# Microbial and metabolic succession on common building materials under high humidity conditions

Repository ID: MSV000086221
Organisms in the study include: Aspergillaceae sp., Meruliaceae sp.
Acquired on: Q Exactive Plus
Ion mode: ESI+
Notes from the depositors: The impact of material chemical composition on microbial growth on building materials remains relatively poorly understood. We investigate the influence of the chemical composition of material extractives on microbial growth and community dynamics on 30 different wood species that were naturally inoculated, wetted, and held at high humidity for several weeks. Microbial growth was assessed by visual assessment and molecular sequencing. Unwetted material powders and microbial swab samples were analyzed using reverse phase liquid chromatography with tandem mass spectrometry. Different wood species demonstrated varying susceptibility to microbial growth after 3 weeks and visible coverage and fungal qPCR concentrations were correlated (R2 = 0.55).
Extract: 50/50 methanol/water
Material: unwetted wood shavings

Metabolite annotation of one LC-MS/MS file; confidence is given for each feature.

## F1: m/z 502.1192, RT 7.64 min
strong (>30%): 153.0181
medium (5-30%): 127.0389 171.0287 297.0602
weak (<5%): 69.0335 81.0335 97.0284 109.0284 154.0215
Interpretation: Neutral formula C20H20O14 ([M+NH4]+); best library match [3,4,5-trihydroxy-6-(3,4,5-trihydroxybenzoyl)oxyoxan-2-yl]methyl 3,4,5-trihydroxybenzoate, SMILES O1C(COC(=O)c2cc(O)c(O)c(O)c2)C(O)C(O)C(O)C1OC(=O)c1cc(O)c(O)c(O)c1. No standard was run, so an isomer is possible. Class: Tannins.
Peak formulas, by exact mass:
  69.0335 C4H5O+
  81.0335 C5H5O+
  97.0284 C5H5O2+
  109.0284 C6H5O2+
  127.0389 C6H7O3+
  153.0181 C7H5O4+
  171.0287 C7H7O5+
  297.0602 C13H13O8+

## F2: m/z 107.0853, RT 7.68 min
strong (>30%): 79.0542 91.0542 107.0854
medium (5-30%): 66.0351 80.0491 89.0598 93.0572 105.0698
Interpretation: Composition C8H11+; not identified further.
Peak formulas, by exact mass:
  79.0542 C6H7+ loss of C2H4
  91.0542 C7H7+ loss of CH4
  107.0854 precursor

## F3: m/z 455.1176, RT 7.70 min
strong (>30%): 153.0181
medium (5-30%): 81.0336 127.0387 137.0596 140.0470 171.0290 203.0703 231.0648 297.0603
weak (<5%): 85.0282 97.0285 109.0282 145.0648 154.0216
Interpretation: Ion C20H23O12+, likely [M+H]+ of C20H22O12; structure open.
Candidates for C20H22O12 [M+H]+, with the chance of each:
  0.30 COc1cc(O)cc(OC2OC(COC(=O)c3cc(O)c(O)c(O)c3)C(O)C(O)C2O)c1
  0.04 COc1cc(OC2OC(COC(=O)c3cc(O)c(O)c(O)c3)C(O)C(O)C2O)ccc1O
  0.66 none of these
Peak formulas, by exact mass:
  81.0336 C5H5O+
  97.0285 C5H5O2+
  127.0387 C6H7O3+
  137.0596 C8H9O2+
  145.0648 C10H9O+
  153.0181 C7H5O4+
  171.0290 C7H7O5+
  203.0703 C12H11O3+
  231.0648 C13H11O4+
  297.0603 C13H13O8+

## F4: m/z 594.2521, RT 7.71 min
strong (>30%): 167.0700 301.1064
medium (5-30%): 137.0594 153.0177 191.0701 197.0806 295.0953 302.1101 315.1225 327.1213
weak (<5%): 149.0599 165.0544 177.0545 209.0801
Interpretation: Ion C29H40NO12+, likely [M+NH4]+ of C29H36O12; structure open.
Peak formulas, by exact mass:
  137.0594 C8H9O2+
  149.0599 C9H9O2+
  153.0177 C7H5O4+
  167.0700 C9H11O3+
  177.0545 C10H9O3+
  191.0701 C11H11O3+
  197.0806 C10H13O4+
  295.0953 C18H15O4+
  301.1064 C17H17O5+
  315.1225 C18H19O5+
  327.1213 C19H19O5+

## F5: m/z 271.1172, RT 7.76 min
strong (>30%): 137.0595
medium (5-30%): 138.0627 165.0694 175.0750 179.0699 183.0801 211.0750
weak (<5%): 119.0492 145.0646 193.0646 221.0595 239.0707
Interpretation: Ion C13H19O6+, likely [M+H]+ of C13H18O6; structure open.
Candidates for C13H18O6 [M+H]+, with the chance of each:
  0.10 COc1cc(CCC(=O)OCC(O)CO)ccc1O (in silico)
  0.03 COc1ccc(CCC(=O)OCC(O)CO)cc1O (in silico)
  0.03 COc1cc(CCC(=O)OC(CO)CO)ccc1O (in silico)
  0.84 none of these
Peak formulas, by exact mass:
  137.0595 C8H9O2+
  175.0750 C11H11O2+ loss of C2H8O4
  179.0699 C10H11O3+ loss of C3H8O3

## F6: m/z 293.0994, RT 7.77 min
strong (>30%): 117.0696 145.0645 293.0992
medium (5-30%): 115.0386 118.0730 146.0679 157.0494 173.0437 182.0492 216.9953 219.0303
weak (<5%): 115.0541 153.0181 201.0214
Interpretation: Ion C13H18NaO6+, likely [M+Na]+ of C13H18O6; structure open. This ion alone may not settle the call.
Peak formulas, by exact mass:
  115.0386 C5H7O3+
  117.0696 C9H9+
  145.0645 C10H9O+
  157.0494 C7H9O4+
  173.0437 C7H9O5+
  293.0992 precursor

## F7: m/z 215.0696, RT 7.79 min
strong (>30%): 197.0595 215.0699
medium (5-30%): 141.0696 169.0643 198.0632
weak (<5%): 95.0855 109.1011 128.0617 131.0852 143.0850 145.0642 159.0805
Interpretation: Ion formula probably C13H11O3+.
Peak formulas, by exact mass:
  141.0696 C11H9+ loss of C2H2O3
  143.0850 C11H11+ loss of C2O3
  145.0642 C10H9O+ loss of C3H2O2
  159.0805 C11H11O+ loss of C2O2
  169.0643 C12H9O+ loss of CH2O2
  197.0595 C13H9O2+ loss of H2O
  215.0699 precursor

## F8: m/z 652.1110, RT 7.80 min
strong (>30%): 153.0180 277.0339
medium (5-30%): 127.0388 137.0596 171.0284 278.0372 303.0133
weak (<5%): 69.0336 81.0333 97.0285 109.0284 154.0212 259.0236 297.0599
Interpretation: Ion C27H26NO18+, likely [M+NH4]+ of C27H22O18; structure open. Class: Tannins.
Peak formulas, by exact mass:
  69.0336 C4H5O+
  81.0333 C5H5O+
  127.0388 C6H7O3+
  137.0596 C8H9O2+
  153.0180 C7H5O4+
  171.0284 C7H7O5+
  277.0339 C13H9O7+

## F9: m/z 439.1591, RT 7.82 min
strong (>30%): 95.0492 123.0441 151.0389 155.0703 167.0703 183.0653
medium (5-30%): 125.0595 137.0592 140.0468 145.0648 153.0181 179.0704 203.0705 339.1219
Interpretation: Ion C21H27O10+, likely [M+H]+ of C21H26O10; structure open.
Candidates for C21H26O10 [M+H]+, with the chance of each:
  0.19 COc1cc(C(O)C(CO)Oc2c(OC)cc(C(=O)CO)cc2OC)cc(OC)c1O (in silico)
  0.81 none of these
Peak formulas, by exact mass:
  95.0492 C6H7O+
  123.0441 C7H7O2+
  125.0595 C7H9O2+
  137.0592 C8H9O2+
  140.0468 C7H8O3+•
  145.0648 C10H9O+
  151.0389 C8H7O3+
  153.0181 C7H5O4+
  155.0703 C8H11O3+
  167.0703 C9H11O3+
  179.0704 C10H11O3+
  183.0653 C9H11O4+
  203.0705 C12H11O3+
  339.1219 C20H19O5+

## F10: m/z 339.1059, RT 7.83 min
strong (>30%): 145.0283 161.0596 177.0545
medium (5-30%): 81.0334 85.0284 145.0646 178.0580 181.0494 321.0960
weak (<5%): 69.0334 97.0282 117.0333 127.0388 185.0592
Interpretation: Composition C16H19O8+; not identified further.
Peak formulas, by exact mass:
  69.0334 C4H5O+
  81.0334 C5H5O+
  85.0284 C4H5O2+
  97.0282 C5H5O2+
  117.0333 C8H5O+
  127.0388 C6H7O3+
  145.0283 C9H5O2+
  145.0646 C10H9O+
  161.0596 C10H9O2+
  177.0545 C10H9O3+
  181.0494 C9H9O4+
  321.0960 C16H17O7+ loss of H2O

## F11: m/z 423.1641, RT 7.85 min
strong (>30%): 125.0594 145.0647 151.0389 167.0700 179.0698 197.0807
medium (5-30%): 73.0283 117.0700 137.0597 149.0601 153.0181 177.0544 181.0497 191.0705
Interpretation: Composition C21H27O9+; not identified further.
Peak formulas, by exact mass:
  73.0283 C3H5O2+
  117.0700 C9H9+
  125.0594 C7H9O2+
  137.0597 C8H9O2+
  145.0647 C10H9O+
  149.0601 C9H9O2+
  151.0389 C8H7O3+
  153.0181 C7H5O4+
  167.0700 C9H11O3+
  177.0544 C10H9O3+
  179.0698 C10H11O3+
  181.0497 C9H9O4+
  191.0705 C11H11O3+
  197.0807 C10H13O4+

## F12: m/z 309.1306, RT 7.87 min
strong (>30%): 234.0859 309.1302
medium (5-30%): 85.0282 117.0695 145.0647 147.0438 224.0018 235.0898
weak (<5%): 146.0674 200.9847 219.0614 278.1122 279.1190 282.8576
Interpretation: Ion C14H22NaO6+, likely [M+Na]+ of C14H22O6; structure open.
Candidates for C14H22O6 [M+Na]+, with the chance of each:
  0.48 COc1cc(CCCO)cc(OC)c1OC(CO)CO
  0.52 none of these
Peak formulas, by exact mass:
  85.0282 C4H5O2+
  117.0695 C9H9+
  145.0647 C10H9O+
  147.0438 C9H7O2+
  234.0859 C11H15NaO4+•
  309.1302 precursor

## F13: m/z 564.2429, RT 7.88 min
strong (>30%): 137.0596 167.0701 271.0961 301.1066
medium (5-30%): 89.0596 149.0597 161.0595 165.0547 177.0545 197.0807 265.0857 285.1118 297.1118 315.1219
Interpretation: Ion C28H38NO11+, likely [M+NH4]+ of C28H34O11; structure open.
Peak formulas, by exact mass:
  89.0596 C4H9O2+
  137.0596 C8H9O2+
  149.0597 C9H9O2+
  161.0595 C10H9O2+
  165.0547 C9H9O3+
  167.0701 C9H11O3+
  177.0545 C10H9O3+
  197.0807 C10H13O4+
  265.0857 C17H13O3+
  271.0961 C16H15O4+
  285.1118 C17H17O4+
  297.1118 C18H17O4+
  301.1066 C17H17O5+
  315.1219 C18H19O5+

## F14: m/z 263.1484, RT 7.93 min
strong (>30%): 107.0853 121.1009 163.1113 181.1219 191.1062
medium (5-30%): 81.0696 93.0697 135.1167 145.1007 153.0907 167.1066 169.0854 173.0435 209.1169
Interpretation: Ion C12H23O6+, likely [M+H]+ of C12H22O6; structure open.
Peak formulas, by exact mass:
  81.0696 C6H9+
  93.0697 C7H9+
  107.0853 C8H11+
  121.1009 C9H13+
  135.1167 C10H15+
  145.1007 C11H13+
  153.0907 C9H13O2+
  163.1113 C11H15O+
  167.1066 C10H15O2+ loss of C2H8O4
  169.0854 C9H13O3+ loss of C3H10O3
  181.1219 C11H17O2+ loss of CH6O4
  191.1062 C12H15O2+ loss of H8O4
  209.1169 C12H17O3+ loss of 3 H2O

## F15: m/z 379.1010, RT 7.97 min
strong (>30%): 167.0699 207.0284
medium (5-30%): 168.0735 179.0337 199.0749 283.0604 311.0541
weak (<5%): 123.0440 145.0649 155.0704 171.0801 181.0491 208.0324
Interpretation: Ion C18H19O9+, likely [M+H]+ of C18H18O9; structure open.
Peak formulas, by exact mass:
  145.0649 C10H9O+
  167.0699 C9H11O3+
  179.0337 C9H7O4+
  199.0749 C13H11O2+
  207.0284 C10H7O5+
  283.0604 C16H11O5+ loss of C2H8O4
  311.0541 C17H11O6+ loss of CH8O3

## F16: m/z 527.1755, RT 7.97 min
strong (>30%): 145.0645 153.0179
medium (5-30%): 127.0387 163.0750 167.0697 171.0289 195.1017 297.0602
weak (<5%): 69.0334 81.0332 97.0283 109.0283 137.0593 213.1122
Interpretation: Ion C24H31O13+, likely [M+H]+ of C24H30O13; structure open.
Peak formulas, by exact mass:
  81.0332 C5H5O+
  127.0387 C6H7O3+
  145.0645 C10H9O+
  153.0179 C7H5O4+
  163.0750 C10H11O2+
  167.0697 C9H11O3+
  171.0289 C7H7O5+
  195.1017 C11H15O3+
  213.1122 C11H17O4+
  297.0602 C13H13O8+

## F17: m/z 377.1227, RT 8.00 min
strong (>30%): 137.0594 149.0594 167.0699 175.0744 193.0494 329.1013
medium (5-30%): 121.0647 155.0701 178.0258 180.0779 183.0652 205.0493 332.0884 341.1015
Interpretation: Ion C19H21O8+, likely [M+H]+ of C19H20O8; structure open.
Peak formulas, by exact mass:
  121.0647 C8H9O+
  137.0594 C8H9O2+
  149.0594 C9H9O2+
  155.0701 C8H11O3+
  167.0699 C9H11O3+
  175.0744 C11H11O2+
  178.0258 C9H6O4+•
  183.0652 C9H11O4+
  193.0494 C10H9O4+
  205.0493 C11H9O4+
  329.1013 C18H17O6+ loss of CH4O2
  341.1015 C19H17O6+ loss of 2 H2O

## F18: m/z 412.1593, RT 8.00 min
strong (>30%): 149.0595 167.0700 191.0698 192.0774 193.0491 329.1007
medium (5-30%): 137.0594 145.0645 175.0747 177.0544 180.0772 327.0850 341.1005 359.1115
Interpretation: Ion C19H26NO9+, likely [M+NH4]+ of C19H22O9; structure open.
Candidates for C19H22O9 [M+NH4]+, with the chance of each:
  0.14 COc1cc(C(=O)O)ccc1OC(CO)C(O)c1cc(OC)c(O)c(OC)c1 (in silico)
  0.86 none of these
Peak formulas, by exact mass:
  137.0594 C8H9O2+
  145.0645 C10H9O+
  149.0595 C9H9O2+
  167.0700 C9H11O3+
  175.0747 C11H11O2+
  177.0544 C10H9O3+
  180.0772 C10H12O3+•
  191.0698 C11H11O3+
  192.0774 C11H12O3+•
  193.0491 C10H9O4+
  327.0850 C18H15O6+ loss of CH11NO3
  329.1007 C18H17O6+ loss of CH9NO3
  341.1005 C19H17O6+ loss of H9NO3
  359.1115 C19H19O7+ loss of 2 H2O + NH3

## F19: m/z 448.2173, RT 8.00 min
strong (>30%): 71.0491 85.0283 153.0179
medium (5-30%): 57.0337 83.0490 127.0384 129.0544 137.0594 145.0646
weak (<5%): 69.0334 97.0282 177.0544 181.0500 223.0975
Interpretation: Ion C20H34NO10+, likely [M+NH4]+ of C20H30O10; structure open. Class: Organooxygen compounds.
Candidates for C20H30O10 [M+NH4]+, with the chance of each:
  0.06 2-Phenylethyl D-rutinoside, CC1OC(OCC2OC(OCCc3ccccc3)C(O)C(O)C2O)C(O)C(O)C1O
  0.05 CCc1ccc(OC2OC(COC3OC(C)C(O)C(O)C3O)C(O)C(O)C2O)cc1 (in silico)
  0.89 none of these
Peak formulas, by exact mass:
  57.0337 C3H5O+
  71.0491 C4H7O+
  83.0490 C5H7O+
  85.0283 C4H5O2+
  97.0282 C5H5O2+
  127.0384 C6H7O3+
  129.0544 C6H9O3+
  137.0594 C8H9O2+
  145.0646 C10H9O+
  153.0179 C7H5O4+

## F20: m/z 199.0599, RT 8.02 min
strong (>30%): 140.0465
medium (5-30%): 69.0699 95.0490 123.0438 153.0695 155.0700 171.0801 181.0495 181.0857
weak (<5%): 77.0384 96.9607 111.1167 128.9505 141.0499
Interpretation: Ion C9H11O5+, likely [M+H]+ of C9H10O5; structure open.
Candidates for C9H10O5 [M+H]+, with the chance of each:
  0.16 Syringic acid, COc1cc(C(=O)O)cc(OC)c1O
  0.14 3-Hydroxy-4,5-dimethoxybenzoic acid, COc1cc(C(=O)O)cc(O)c1OC
  0.70 none of these
Peak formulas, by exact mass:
  69.0699 C5H9+
  95.0490 C6H7O+
  123.0438 C7H7O2+ loss of C2H4O3
  140.0465 C7H8O3+•
  155.0700 C8H11O3+ loss of CO2
  181.0495 C9H9O4+ loss of H2O

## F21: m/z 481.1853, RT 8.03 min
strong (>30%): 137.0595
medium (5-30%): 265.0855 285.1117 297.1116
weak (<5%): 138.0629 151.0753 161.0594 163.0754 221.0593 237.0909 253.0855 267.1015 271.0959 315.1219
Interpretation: Ion formula probably C27H29O8+.
Peak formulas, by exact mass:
  137.0595 C8H9O2+
  265.0855 C17H13O3+
  271.0959 C16H15O4+
  285.1117 C17H17O4+
  297.1116 C18H17O4+

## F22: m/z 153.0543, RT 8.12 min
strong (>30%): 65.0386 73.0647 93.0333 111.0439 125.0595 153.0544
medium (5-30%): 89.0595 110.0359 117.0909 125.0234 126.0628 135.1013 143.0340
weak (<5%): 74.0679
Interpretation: Tentative: Vanillin (C8H8O3, [M+H]+), COc1cc(C=O)ccc1O, or a close isomer. Alternative with the same formula: 3-Methylsalicylic acid (Cc1cccc(C(=O)O)c1O).
Peak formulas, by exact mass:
  65.0386 C5H5+ loss of C3H4O3
  93.0333 C6H5O+ loss of C2H4O2
  111.0439 C6H7O2+ loss of C2H2O
  125.0595 C7H9O2+ loss of CO
  153.0544 precursor

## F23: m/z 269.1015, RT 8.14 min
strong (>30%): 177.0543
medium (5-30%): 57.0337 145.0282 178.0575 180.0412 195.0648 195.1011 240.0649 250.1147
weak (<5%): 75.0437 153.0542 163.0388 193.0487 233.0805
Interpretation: Ion C13H17O6+, likely [M+H]+ of C13H16O6; structure open. Class: Cinnamic acids and derivatives.
Candidates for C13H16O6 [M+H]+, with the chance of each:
  0.14 COc1cc(C=CC(=O)O)ccc1OCC(O)CO
  0.86 none of these
Peak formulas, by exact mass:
  57.0337 C3H5O+
  145.0282 C9H5O2+
  177.0543 C10H9O3+ loss of C3H8O3
  180.0412 C9H8O4+•
  193.0487 C10H9O4+ loss of C3H8O2
  195.0648 C10H11O4+ loss of C3H6O2
  195.1011 C11H15O3+ loss of C2H2O3

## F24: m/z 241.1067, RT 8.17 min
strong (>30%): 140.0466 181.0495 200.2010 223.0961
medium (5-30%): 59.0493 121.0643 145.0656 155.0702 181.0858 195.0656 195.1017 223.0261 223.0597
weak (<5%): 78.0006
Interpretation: Composition C12H17O5+; not identified further.
Peak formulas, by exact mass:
  59.0493 C3H7O+
  121.0643 C8H9O+
  140.0466 C7H8O3+•
  155.0702 C8H11O3+ loss of C4H6O2
  181.0495 C9H9O4+ loss of C3H8O
  181.0858 C10H13O3+ loss of C2H4O2
  195.0656 C10H11O4+ loss of C2H6O
  195.1017 C11H15O3+ loss of CH2O2
  223.0961 C12H15O4+ loss of H2O

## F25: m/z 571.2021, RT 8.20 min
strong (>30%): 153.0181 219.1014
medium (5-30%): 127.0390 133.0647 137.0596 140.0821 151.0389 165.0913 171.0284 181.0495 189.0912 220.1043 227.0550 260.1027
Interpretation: Composition C26H35O14+; not identified further.
Peak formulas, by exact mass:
  127.0390 C6H7O3+
  133.0647 C9H9O+
  137.0596 C8H9O2+
  151.0389 C8H7O3+
  153.0181 C7H5O4+
  165.0913 C10H13O2+
  171.0284 C7H7O5+
  181.0495 C9H9O4+
  189.0912 C12H13O2+
  219.1014 C13H15O3+
  227.0550 C10H11O6+

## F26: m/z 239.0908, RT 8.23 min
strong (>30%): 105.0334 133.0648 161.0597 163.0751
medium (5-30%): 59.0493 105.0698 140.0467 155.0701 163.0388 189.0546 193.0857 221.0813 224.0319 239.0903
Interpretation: Ion C12H15O5+, likely [M+H]+ of C12H14O5; structure open.
Peak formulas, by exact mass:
  59.0493 C3H7O+
  105.0334 C7H5O+
  105.0698 C8H9+
  133.0648 C9H9O+
  140.0467 C7H8O3+•
  155.0701 C8H11O3+ loss of C4H4O2
  161.0597 C10H9O2+ loss of C2H6O3
  163.0388 C9H7O3+ loss of C3H8O2
  163.0751 C10H11O2+ loss of C2H4O3
  189.0546 C11H9O3+ loss of CH6O2
  193.0857 C11H13O3+ loss of CH2O2
  221.0813 C12H13O4+ loss of H2O
  239.0903 precursor

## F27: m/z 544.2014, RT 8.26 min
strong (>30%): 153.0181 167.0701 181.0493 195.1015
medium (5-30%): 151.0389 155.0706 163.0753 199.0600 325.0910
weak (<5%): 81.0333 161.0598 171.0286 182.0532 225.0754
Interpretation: Ion C24H34NO13+, likely [M+NH4]+ of C24H30O13; structure open. Class: Tannins.
Candidates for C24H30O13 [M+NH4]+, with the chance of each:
  0.18 COc1cc(C(=O)OCC2OC(Oc3c(OC)cc(CO)cc3OC)C(O)C(O)C2O)cc(OC)c1O (in silico)
  0.03 COc1cc(COC2OC(COC(=O)c3cc(OC)c(O)c(OC)c3)C(O)C(O)C2O)cc(OC)c1O (in silico)
  0.79 none of these
Peak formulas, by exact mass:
  151.0389 C8H7O3+
  153.0181 C7H5O4+
  155.0706 C8H11O3+
  161.0598 C10H9O2+
  163.0753 C10H11O2+
  167.0701 C9H11O3+
  171.0286 C7H7O5+
  181.0493 C9H9O4+
  195.1015 C11H15O3+
  199.0600 C9H11O5+
  325.0910 C15H17O8+

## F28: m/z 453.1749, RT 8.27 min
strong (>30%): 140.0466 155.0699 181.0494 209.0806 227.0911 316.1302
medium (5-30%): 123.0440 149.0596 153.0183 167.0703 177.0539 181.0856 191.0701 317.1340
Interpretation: Composition C22H29O10+; not identified further. Class: Organooxygen compounds.
Peak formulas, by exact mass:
  123.0440 C7H7O2+
  140.0466 C7H8O3+•
  149.0596 C9H9O2+
  153.0183 C7H5O4+
  155.0699 C8H11O3+
  167.0703 C9H11O3+
  177.0539 C10H9O3+
  181.0494 C9H9O4+
  181.0856 C10H13O3+
  191.0701 C11H11O3+
  209.0806 C11H13O4+
  227.0911 C11H15O5+
  316.1302 C18H20O5+•

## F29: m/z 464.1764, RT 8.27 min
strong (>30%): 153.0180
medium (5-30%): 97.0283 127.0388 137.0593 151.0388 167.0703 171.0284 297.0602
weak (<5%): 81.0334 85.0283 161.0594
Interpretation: Ion C19H30NO12+, likely [M+NH4]+ of C19H26O12; structure open.
Peak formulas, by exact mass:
  81.0334 C5H5O+
  97.0283 C5H5O2+
  127.0388 C6H7O3+
  137.0593 C8H9O2+
  151.0388 C8H7O3+
  153.0180 C7H5O4+
  167.0703 C9H11O3+
  171.0284 C7H7O5+

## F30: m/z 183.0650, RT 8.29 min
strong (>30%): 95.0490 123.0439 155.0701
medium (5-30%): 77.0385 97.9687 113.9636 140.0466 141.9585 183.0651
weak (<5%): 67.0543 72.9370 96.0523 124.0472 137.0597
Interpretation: Ion C9H11O4+, likely [M+H]+ of C9H10O4; structure open.
Candidates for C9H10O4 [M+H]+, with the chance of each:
  0.38 Syringaldehyde, COc1cc(C=O)cc(OC)c1O
  0.62 none of these
Peak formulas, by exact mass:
  77.0385 C6H5+
  95.0490 C6H7O+ loss of C3H4O3
  123.0439 C7H7O2+ loss of C2H4O2
  140.0466 C7H8O3+•
  155.0701 C8H11O3+ loss of CO
  183.0651 precursor

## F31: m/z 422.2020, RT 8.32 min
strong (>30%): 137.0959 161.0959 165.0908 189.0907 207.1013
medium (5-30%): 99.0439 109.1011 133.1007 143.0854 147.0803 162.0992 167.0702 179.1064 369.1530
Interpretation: Ion C18H32NO10+, likely [M+NH4]+ of C18H28O10; structure open.
Candidates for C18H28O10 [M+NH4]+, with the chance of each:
  0.06 CC(=CC=CCC(C)C(O)CC(=O)O)C(=O)OC1OC(CO)C(O)C(O)C1O
  0.04 CC(=CC=CCC(C)C(CC(=O)O)OC1OC(CO)C(O)C(O)C1O)C(=O)O
  0.90 none of these
Peak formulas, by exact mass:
  99.0439 C5H7O2+
  109.1011 C8H13+
  133.1007 C10H13+
  137.0959 C9H13O+
  143.0854 C11H11+
  147.0803 C10H11O+
  161.0959 C11H13O+
  165.0908 C10H13O2+
  167.0702 C9H11O3+
  179.1064 C11H15O2+
  189.0907 C12H13O2+
  207.1013 C12H15O3+
  369.1530 C18H25O8+ loss of 2 H2O + NH3

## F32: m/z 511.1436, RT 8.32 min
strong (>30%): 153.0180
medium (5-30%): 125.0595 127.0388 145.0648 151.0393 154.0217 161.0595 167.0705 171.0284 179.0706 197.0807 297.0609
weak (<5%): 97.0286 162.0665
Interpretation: Ion C23H27O13+, likely [M+H]+ of C23H26O13; structure open.
Peak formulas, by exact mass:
  125.0595 C7H9O2+
  127.0388 C6H7O3+
  145.0648 C10H9O+
  151.0393 C8H7O3+
  153.0180 C7H5O4+
  161.0595 C10H9O2+
  167.0705 C9H11O3+
  171.0284 C7H7O5+
  179.0706 C10H11O3+
  197.0807 C10H13O4+
  297.0609 C13H13O8+

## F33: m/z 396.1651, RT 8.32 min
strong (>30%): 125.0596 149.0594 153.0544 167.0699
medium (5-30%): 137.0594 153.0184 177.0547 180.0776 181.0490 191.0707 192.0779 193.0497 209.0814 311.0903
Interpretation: Ion C19H26NO8+, likely [M+NH4]+ of C19H22O8; structure open.
Candidates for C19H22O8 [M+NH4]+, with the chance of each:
  0.10 COc1cc(C(=O)C(CO)Oc2c(OC)cccc2OC)cc(OC)c1O
  0.09 COc1cc(C=O)ccc1OC(CO)C(O)c1cc(OC)c(O)c(OC)c1 (in silico)
  0.81 none of these
Peak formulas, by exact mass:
  125.0596 C7H9O2+
  137.0594 C8H9O2+
  149.0594 C9H9O2+
  153.0184 C7H5O4+
  153.0544 C8H9O3+
  167.0699 C9H11O3+
  177.0547 C10H9O3+
  181.0490 C9H9O4+
  191.0707 C11H11O3+
  192.0779 C11H12O3+•
  193.0497 C10H9O4+
  209.0814 C11H13O4+
  311.0903 C18H15O5+ loss of CH11NO3
